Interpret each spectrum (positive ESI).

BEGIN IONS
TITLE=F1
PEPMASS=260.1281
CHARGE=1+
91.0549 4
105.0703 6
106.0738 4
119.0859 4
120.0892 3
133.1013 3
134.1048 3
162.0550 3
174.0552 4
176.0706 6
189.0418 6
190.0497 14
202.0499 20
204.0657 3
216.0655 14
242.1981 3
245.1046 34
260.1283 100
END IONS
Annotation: C15H18NO3+; most likely C15H17NO3 as [M+H]+. No structure assigned. (p = 0.84). Collision energy 27.5.
Annotated peaks: 260.1283 = C15H18NO3+ precursor; 245.1046 = C14H15NO3+•; 216.0655 = C12H10NO3+; 204.0657 = C11H10NO3+; 202.0499 = C11H8NO3+; 190.0497 = C10H8NO3+; 189.0418 = C10H7NO3+•; 176.0706 = C10H10NO2+; 174.0552 = C10H8NO2+; 162.0550 = C9H8NO2+; 133.1013 = C10H13+; 119.0859 = C9H11+; 105.0703 = C8H9+; 91.0549 = C7H7+

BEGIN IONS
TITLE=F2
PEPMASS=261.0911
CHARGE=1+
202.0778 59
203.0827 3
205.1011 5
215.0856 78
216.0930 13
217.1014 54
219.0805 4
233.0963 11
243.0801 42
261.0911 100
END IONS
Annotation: C18H13O2+; most likely C18H12O2 as [M+H]+. No structure assigned. (p = 0.97). Collision energy 27.5.
Annotated peaks: 261.0911 = C18H13O2+ precursor; 243.0801 = C18H11O+; 233.0963 = C17H13O+; 219.0805 = C16H11O+; 217.1014 = C17H13+; 216.0930 = C17H12+•; 215.0856 = C17H11+; 205.1011 = C16H13+; 202.0778 = C16H10+•
Chance of each structure for C18H12O2 [M+H]+: O=C1OCc2cccc3c(-c4ccccc4)ccc1c23 30%; not listed 70%

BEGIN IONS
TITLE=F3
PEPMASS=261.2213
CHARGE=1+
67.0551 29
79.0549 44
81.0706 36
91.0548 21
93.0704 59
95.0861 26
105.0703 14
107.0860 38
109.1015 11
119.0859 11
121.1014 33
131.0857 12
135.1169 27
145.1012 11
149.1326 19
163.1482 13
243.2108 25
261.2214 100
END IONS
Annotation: Composition C18H29O+; not identified further. (p = 1.00). Collision energy 27.5.
Annotated peaks: 261.2214 = C18H29O+ precursor; 243.2108 = C18H27+; 163.1482 = C12H19+; 149.1326 = C11H17+; 145.1012 = C11H13+; 135.1169 = C10H15+; 131.0857 = C10H11+; 121.1014 = C9H13+; 119.0859 = C9H11+; 109.1015 = C8H13+; 107.0860 = C8H11+; 105.0703 = C8H9+; 95.0861 = C7H11+; 93.0704 = C7H9+; 91.0548 = C7H7+; 81.0706 = C6H9+; 79.0549 = C6H7+; 67.0551 = C5H7+

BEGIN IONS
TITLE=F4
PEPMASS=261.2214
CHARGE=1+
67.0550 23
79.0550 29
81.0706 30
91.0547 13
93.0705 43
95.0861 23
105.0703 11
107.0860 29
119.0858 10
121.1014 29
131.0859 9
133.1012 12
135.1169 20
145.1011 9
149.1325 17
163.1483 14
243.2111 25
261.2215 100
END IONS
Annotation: Composition C18H29O+; not identified further. (p = 1.00). Collision energy 27.5.
Annotated peaks: 261.2215 = C18H29O+ precursor; 243.2111 = C18H27+; 163.1483 = C12H19+; 149.1325 = C11H17+; 145.1011 = C11H13+; 135.1169 = C10H15+; 133.1012 = C10H13+; 131.0859 = C10H11+; 121.1014 = C9H13+; 119.0858 = C9H11+; 107.0860 = C8H11+; 105.0703 = C8H9+; 95.0861 = C7H11+; 93.0705 = C7H9+; 91.0547 = C7H7+; 81.0706 = C6H9+; 79.0550 = C6H7+; 67.0550 = C5H7+

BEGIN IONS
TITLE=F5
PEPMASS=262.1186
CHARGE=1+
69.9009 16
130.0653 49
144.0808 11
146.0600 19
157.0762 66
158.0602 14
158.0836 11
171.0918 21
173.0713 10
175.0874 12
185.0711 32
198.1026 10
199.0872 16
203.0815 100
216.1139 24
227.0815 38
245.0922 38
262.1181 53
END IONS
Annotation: C13H16N3O3+; most likely C13H15N3O3 as [M+H]+. No structure assigned. (p = 0.97). Collision energy 27.5.
Annotated peaks: 262.1181 = C13H16N3O3+ precursor; 245.0922 = C13H13N2O3+; 227.0815 = C13H11N2O2+; 216.1139 = C12H14N3O+; 203.0815 = C11H11N2O2+; 199.0872 = C12H11N2O+; 198.1026 = C12H12N3+; 185.0711 = C11H9N2O+; 175.0874 = C10H11N2O+; 173.0713 = C10H9N2O+; 171.0918 = C11H11N2+; 158.0836 = C10H10N2+•; 158.0602 = C10H8NO+; 157.0762 = C10H9N2+; 146.0600 = C9H8NO+; 144.0808 = C10H10N+; 130.0653 = C9H8N+

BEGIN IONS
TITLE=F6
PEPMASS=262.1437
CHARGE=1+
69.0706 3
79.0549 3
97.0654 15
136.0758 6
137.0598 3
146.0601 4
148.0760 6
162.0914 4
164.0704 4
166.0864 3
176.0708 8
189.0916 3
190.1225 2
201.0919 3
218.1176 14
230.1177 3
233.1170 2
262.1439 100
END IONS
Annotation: Composition C15H20NO3+; not identified further. (p = 0.99). Collision energy 27.5.
Annotated peaks: 262.1439 = C15H20NO3+ precursor; 233.1170 = C14H17O3+; 230.1177 = C14H16NO2+; 218.1176 = C13H16NO2+; 201.0919 = C13H13O2+; 190.1225 = C12H16NO+; 189.0916 = C12H13O2+; 176.0708 = C10H10NO2+; 166.0864 = C9H12NO2+; 164.0704 = C9H10NO2+; 162.0914 = C10H12NO+; 148.0760 = C9H10NO+; 146.0601 = C9H8NO+; 137.0598 = C8H9O2+; 136.0758 = C8H10NO+; 97.0654 = C6H9O+; 79.0549 = C6H7+; 69.0706 = C5H9+

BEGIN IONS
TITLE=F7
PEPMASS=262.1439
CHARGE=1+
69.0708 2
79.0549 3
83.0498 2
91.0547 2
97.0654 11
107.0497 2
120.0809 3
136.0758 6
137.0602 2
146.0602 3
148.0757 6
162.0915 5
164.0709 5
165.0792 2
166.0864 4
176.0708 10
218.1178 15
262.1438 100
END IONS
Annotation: Composition C15H20NO3+; not identified further. (p = 0.99). Collision energy 27.5.
Annotated peaks: 262.1438 = C15H20NO3+ precursor; 218.1178 = C13H16NO2+; 176.0708 = C10H10NO2+; 166.0864 = C9H12NO2+; 165.0792 = C9H11NO2+•; 164.0709 = C9H10NO2+; 162.0915 = C10H12NO+; 148.0757 = C9H10NO+; 146.0602 = C9H8NO+; 137.0602 = C8H9O2+; 136.0758 = C8H10NO+; 120.0809 = C8H10N+; 107.0497 = C7H7O+; 97.0654 = C6H9O+; 91.0547 = C7H7+; 83.0498 = C5H7O+; 79.0549 = C6H7+; 69.0708 = C5H9+

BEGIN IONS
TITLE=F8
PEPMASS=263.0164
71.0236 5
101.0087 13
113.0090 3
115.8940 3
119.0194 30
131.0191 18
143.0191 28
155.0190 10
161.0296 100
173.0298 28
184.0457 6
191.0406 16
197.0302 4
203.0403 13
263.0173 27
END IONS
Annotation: No confident match or formula. Collision energy 27.5.

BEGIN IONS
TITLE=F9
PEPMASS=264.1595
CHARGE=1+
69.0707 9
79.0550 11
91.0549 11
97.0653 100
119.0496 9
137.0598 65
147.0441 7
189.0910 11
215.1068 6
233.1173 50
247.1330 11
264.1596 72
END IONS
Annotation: Composition C15H22NO3+; not identified further. (p = 1.00). Collision energy 27.5.
Annotated peaks: 264.1596 = C15H22NO3+ precursor; 247.1330 = C15H19O3+; 233.1173 = C14H17O3+; 215.1068 = C14H15O2+; 189.0910 = C12H13O2+; 147.0441 = C9H7O2+; 137.0598 = C8H9O2+; 119.0496 = C8H7O+; 97.0653 = C6H9O+; 91.0549 = C7H7+; 79.0550 = C6H7+; 69.0707 = C5H9+

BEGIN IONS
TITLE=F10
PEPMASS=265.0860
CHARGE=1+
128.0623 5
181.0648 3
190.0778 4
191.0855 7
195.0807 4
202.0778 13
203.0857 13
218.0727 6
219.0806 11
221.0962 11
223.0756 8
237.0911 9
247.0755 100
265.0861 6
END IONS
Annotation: Composition C17H13O3+; not identified further. (p = 1.00). Collision energy 27.5.
Annotated peaks: 265.0861 = C17H13O3+ precursor; 247.0755 = C17H11O2+; 237.0911 = C16H13O2+; 223.0756 = C15H11O2+; 221.0962 = C16H13O+; 219.0806 = C16H11O+; 203.0857 = C16H11+; 202.0778 = C16H10+•; 191.0855 = C15H11+

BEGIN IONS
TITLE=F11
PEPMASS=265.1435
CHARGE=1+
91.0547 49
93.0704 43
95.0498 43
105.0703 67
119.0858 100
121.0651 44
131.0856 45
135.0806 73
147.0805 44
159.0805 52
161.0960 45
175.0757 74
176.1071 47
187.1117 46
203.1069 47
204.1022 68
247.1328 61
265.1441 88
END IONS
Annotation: Composition C15H21O4+; not identified further. (p = 1.00). Collision energy 27.5.
Annotated peaks: 265.1441 = C15H21O4+ precursor; 247.1328 = C15H19O3+; 203.1069 = C13H15O2+; 187.1117 = C13H15O+; 175.0757 = C11H11O2+; 161.0960 = C11H13O+; 159.0805 = C11H11O+; 147.0805 = C10H11O+; 135.0806 = C9H11O+; 131.0856 = C10H11+; 121.0651 = C8H9O+; 119.0858 = C9H11+; 105.0703 = C8H9+; 95.0498 = C6H7O+; 93.0704 = C7H9+; 91.0547 = C7H7+

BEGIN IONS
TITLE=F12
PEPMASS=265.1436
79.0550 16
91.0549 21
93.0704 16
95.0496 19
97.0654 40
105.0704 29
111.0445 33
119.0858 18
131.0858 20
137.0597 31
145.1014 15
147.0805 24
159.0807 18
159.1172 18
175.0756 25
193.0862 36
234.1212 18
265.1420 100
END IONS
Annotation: Unassigned. Collision energy 27.5.

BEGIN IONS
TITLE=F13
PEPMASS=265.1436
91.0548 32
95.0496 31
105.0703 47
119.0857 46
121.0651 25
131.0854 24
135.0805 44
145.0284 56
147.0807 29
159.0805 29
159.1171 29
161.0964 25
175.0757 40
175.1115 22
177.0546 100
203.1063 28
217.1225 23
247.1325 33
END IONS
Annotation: Not annotated. Collision energy 27.5.

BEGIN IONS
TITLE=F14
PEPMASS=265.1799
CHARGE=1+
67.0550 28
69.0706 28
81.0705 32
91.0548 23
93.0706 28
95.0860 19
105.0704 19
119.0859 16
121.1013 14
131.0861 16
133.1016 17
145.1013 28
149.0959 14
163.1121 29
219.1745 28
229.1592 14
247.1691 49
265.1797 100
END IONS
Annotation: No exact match. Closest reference: FA 18:2;O3 ([M+H-2H2O]+ 293.2111), shifted by -28.0313 (-C2H4). That gives C16H25O3+. The link is tentative. Collision energy 27.5.
Annotated peaks: 265.1797 = C16H25O3+ precursor; 247.1691 = C16H23O2+; 229.1592 = C16H21O+; 219.1745 = C15H23O+; 163.1121 = C11H15O+; 149.0959 = C10H13O+; 145.1013 = C11H13+; 133.1016 = C10H13+; 131.0861 = C10H11+; 121.1013 = C9H13+; 119.0859 = C9H11+; 105.0704 = C8H9+; 95.0860 = C7H11+; 93.0706 = C7H9+; 91.0548 = C7H7+; 81.0705 = C6H9+; 69.0706 = C5H9+; 67.0550 = C5H7+

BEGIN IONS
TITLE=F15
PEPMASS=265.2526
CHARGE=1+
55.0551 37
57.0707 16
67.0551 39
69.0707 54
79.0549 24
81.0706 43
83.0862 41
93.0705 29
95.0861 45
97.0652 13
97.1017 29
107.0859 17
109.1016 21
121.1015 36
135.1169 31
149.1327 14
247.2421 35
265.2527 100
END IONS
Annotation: C18H33O+; most likely C18H34O2 as [M+H-H2O]+. No structure assigned. (p = 0.93). Collision energy 27.5.
Annotated peaks: 265.2527 = C18H33O+ precursor; 247.2421 = C18H31+; 149.1327 = C11H17+; 135.1169 = C10H15+; 121.1015 = C9H13+; 109.1016 = C8H13+; 107.0859 = C8H11+; 97.1017 = C7H13+; 97.0652 = C6H9O+; 95.0861 = C7H11+; 93.0705 = C7H9+; 83.0862 = C6H11+; 81.0706 = C6H9+; 79.0549 = C6H7+; 69.0707 = C5H9+; 67.0551 = C5H7+; 57.0707 = C4H9+; 55.0551 = C4H7+

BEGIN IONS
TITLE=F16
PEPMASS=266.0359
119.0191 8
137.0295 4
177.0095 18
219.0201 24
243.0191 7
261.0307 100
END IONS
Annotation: Unknown. Collision energy 27.5.

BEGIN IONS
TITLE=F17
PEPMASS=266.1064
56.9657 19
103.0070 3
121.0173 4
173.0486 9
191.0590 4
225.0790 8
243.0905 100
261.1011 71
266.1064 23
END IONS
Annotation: Unassigned. Collision energy 27.5.

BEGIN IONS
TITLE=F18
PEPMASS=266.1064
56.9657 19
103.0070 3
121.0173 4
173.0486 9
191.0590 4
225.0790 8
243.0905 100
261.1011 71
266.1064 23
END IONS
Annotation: No confident match or formula. Collision energy 27.5.

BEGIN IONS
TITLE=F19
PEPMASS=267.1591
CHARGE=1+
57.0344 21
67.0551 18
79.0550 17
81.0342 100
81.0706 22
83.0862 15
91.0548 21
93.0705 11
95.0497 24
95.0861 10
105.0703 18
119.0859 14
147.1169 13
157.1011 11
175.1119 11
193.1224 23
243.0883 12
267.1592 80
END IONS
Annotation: Composition C15H23O4+; not identified further. (p = 0.99). Collision energy 27.5.
Annotated peaks: 267.1592 = C15H23O4+ precursor; 193.1224 = C12H17O2+; 175.1119 = C12H15O+; 157.1011 = C12H13+; 147.1169 = C11H15+; 119.0859 = C9H11+; 105.0703 = C8H9+; 95.0861 = C7H11+; 95.0497 = C6H7O+; 93.0705 = C7H9+; 91.0548 = C7H7+; 83.0862 = C6H11+; 81.0706 = C6H9+; 81.0342 = C5H5O+; 79.0550 = C6H7+; 67.0551 = C5H7+; 57.0344 = C3H5O+

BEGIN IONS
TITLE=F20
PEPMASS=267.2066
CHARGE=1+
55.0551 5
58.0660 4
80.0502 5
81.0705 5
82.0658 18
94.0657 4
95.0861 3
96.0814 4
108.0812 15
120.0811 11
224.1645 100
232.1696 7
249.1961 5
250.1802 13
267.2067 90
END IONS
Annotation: Composition C15H27N2O2+; not identified further. (p = 0.98). Collision energy 27.5.
Annotated peaks: 267.2067 = C15H27N2O2+ precursor; 250.1802 = C15H24NO2+; 249.1961 = C15H25N2O+; 232.1696 = C15H22NO+; 224.1645 = C13H22NO2+; 120.0811 = C8H10N+; 108.0812 = C7H10N+; 82.0658 = C5H8N+; 81.0705 = C6H9+; 80.0502 = C5H6N+; 55.0551 = C4H7+

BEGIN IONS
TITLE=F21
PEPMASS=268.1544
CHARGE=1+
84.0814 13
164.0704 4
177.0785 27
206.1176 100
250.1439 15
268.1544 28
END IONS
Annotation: Ion formula probably C14H22NO4+. (p = 0.67). Collision energy 27.5.
Annotated peaks: 268.1544 = C14H22NO4+ precursor; 250.1439 = C14H20NO3+; 206.1176 = C12H16NO2+; 177.0785 = C10H11NO2+•; 84.0814 = C5H10N+

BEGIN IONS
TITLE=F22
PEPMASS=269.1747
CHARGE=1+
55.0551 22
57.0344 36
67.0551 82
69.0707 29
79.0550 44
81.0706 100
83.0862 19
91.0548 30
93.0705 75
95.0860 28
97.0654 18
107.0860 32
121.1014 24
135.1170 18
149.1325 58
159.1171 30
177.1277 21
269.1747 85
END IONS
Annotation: Composition C15H25O4+; not identified further. (p = 1.00). Collision energy 27.5.
Annotated peaks: 269.1747 = C15H25O4+ precursor; 177.1277 = C12H17O+; 159.1171 = C12H15+; 149.1325 = C11H17+; 135.1170 = C10H15+; 121.1014 = C9H13+; 107.0860 = C8H11+; 97.0654 = C6H9O+; 95.0860 = C7H11+; 93.0705 = C7H9+; 91.0548 = C7H7+; 83.0862 = C6H11+; 81.0706 = C6H9+; 79.0550 = C6H7+; 69.0707 = C5H9+; 67.0551 = C5H7+; 57.0344 = C3H5O+; 55.0551 = C4H7+

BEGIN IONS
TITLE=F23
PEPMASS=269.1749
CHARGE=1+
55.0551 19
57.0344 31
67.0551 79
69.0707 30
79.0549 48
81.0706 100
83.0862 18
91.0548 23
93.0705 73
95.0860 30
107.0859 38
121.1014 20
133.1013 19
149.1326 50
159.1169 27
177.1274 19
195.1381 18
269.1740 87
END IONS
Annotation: Composition C15H25O4+; not identified further. (p = 1.00). Collision energy 27.5.
Annotated peaks: 269.1740 = C15H25O4+ precursor; 195.1381 = C12H19O2+; 177.1274 = C12H17O+; 159.1169 = C12H15+; 149.1326 = C11H17+; 133.1013 = C10H13+; 121.1014 = C9H13+; 107.0859 = C8H11+; 95.0860 = C7H11+; 93.0705 = C7H9+; 91.0548 = C7H7+; 83.0862 = C6H11+; 81.0706 = C6H9+; 79.0549 = C6H7+; 69.0707 = C5H9+; 67.0551 = C5H7+; 57.0344 = C3H5O+; 55.0551 = C4H7+

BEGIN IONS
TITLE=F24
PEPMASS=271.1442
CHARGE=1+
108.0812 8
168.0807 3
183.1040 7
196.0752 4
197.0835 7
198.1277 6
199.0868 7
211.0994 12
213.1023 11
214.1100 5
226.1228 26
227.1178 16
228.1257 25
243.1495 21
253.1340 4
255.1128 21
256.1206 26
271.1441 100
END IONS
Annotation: C16H19N2O2+; most likely C16H18N2O2 as [M+H]+. No structure assigned. (p = 0.91). Collision energy 27.5.
Annotated peaks: 271.1441 = C16H19N2O2+ precursor; 256.1206 = C15H16N2O2+•; 255.1128 = C15H15N2O2+; 253.1340 = C16H17N2O+; 243.1495 = C15H19N2O+; 228.1257 = C14H16N2O+•; 227.1178 = C14H15N2O+; 226.1228 = C15H16NO+; 214.1100 = C13H14N2O+•; 213.1023 = C13H13N2O+; 211.0994 = C14H13NO+•; 199.0868 = C12H11N2O+; 198.1277 = C14H16N+; 197.0835 = C13H11NO+•; 196.0752 = C13H10NO+; 183.1040 = C13H13N+•; 168.0807 = C12H10N+; 108.0812 = C7H10N+

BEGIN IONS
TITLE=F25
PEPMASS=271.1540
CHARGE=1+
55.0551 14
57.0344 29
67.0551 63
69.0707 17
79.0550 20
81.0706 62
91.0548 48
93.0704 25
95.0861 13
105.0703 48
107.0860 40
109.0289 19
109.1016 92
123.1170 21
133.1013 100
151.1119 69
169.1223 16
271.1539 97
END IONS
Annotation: Composition C14H23O5+; not identified further. (p = 0.99). Collision energy 27.5.
Annotated peaks: 271.1539 = C14H23O5+ precursor; 169.1223 = C10H17O2+; 151.1119 = C10H15O+; 133.1013 = C10H13+; 123.1170 = C9H15+; 109.1016 = C8H13+; 109.0289 = C6H5O2+; 107.0860 = C8H11+; 105.0703 = C8H9+; 95.0861 = C7H11+; 93.0704 = C7H9+; 91.0548 = C7H7+; 81.0706 = C6H9+; 79.0550 = C6H7+; 69.0707 = C5H9+; 67.0551 = C5H7+; 57.0344 = C3H5O+; 55.0551 = C4H7+

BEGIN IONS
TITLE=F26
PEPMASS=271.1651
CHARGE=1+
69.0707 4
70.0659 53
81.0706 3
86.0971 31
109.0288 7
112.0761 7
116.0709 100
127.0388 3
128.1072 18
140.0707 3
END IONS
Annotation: C13H23N2O4+; most likely C13H22N2O4 as [M+H]+. No structure assigned. (p = 0.96). Collision energy 27.5.
Annotated peaks: 128.1072 = C7H14NO+; 116.0709 = C5H10NO2+; 112.0761 = C6H10NO+; 109.0288 = C6H5O2+; 86.0971 = C5H12N+; 70.0659 = C4H8N+
Chance of each structure for C13H22N2O4 [M+H]+: CC(=O)NC(CC(C)C)C(=O)N1CCCC1C(=O)O 10%; CCC(C)C(NC(C)=O)C(=O)N1CCCC1C(=O)O (in silico) 7%; not listed 83%

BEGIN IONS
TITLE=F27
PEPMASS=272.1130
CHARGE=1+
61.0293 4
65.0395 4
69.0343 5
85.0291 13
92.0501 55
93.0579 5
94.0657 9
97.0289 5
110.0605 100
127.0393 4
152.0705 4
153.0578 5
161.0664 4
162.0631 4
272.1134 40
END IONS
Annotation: C12H18NO6+; most likely C12H17NO6 as [M+H]+. No structure assigned. (p = 0.96). Collision energy 27.5.
Annotated peaks: 272.1134 = C12H18NO6+ precursor; 110.0605 = C6H8NO+; 97.0289 = C5H5O2+; 94.0657 = C6H8N+; 92.0501 = C6H6N+; 85.0291 = C4H5O2+; 69.0343 = C4H5O+; 65.0395 = C5H5+

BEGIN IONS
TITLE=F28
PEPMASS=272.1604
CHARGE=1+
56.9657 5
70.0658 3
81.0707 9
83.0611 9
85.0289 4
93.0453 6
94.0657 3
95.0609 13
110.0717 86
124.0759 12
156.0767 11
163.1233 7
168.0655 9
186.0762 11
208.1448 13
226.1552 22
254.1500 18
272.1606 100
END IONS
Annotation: C12H22N3O4+; most likely C12H21N3O4 as [M+H]+. No structure assigned. (p = 0.97). Collision energy 27.5.
Annotated peaks: 272.1606 = C12H22N3O4+ precursor; 254.1500 = C12H20N3O3+; 226.1552 = C11H20N3O2+; 208.1448 = C11H18N3O+; 186.0762 = C8H12NO4+; 168.0655 = C8H10NO3+; 163.1233 = C10H15N2+; 156.0767 = C6H10N3O2+; 124.0759 = C7H10NO+; 110.0717 = C5H8N3+; 95.0609 = C5H7N2+; 93.0453 = C5H5N2+; 85.0289 = C4H5O2+; 83.0611 = C4H7N2+; 81.0707 = C6H9+

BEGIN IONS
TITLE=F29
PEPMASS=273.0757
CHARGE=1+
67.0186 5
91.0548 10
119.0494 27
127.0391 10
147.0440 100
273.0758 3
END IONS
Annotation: C15H13O5+; most likely C15H12O5 as [M+H]+. No structure assigned. Likely class: Cinnamic acids and derivatives. (p = 0.92). Collision energy 27.5.
Annotated peaks: 273.0758 = C15H13O5+ precursor; 147.0440 = C9H7O2+; 127.0391 = C6H7O3+; 119.0494 = C8H7O+; 91.0548 = C7H7+; 67.0186 = C4H3O+
Chance of each structure for C15H12O5 [M+H]+: 4-coumaroyltriacetic acid lactone, O=C(C=Cc1ccc(O)cc1)Cc1cc(O)cc(=O)o1 18%; not listed 82%

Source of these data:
Species named by the depositors: Musa balbisiana
Acquired on: Q Exactive
Data set: Reference metabolome of Musa balbisiana, several tissues, redundant spectra removed
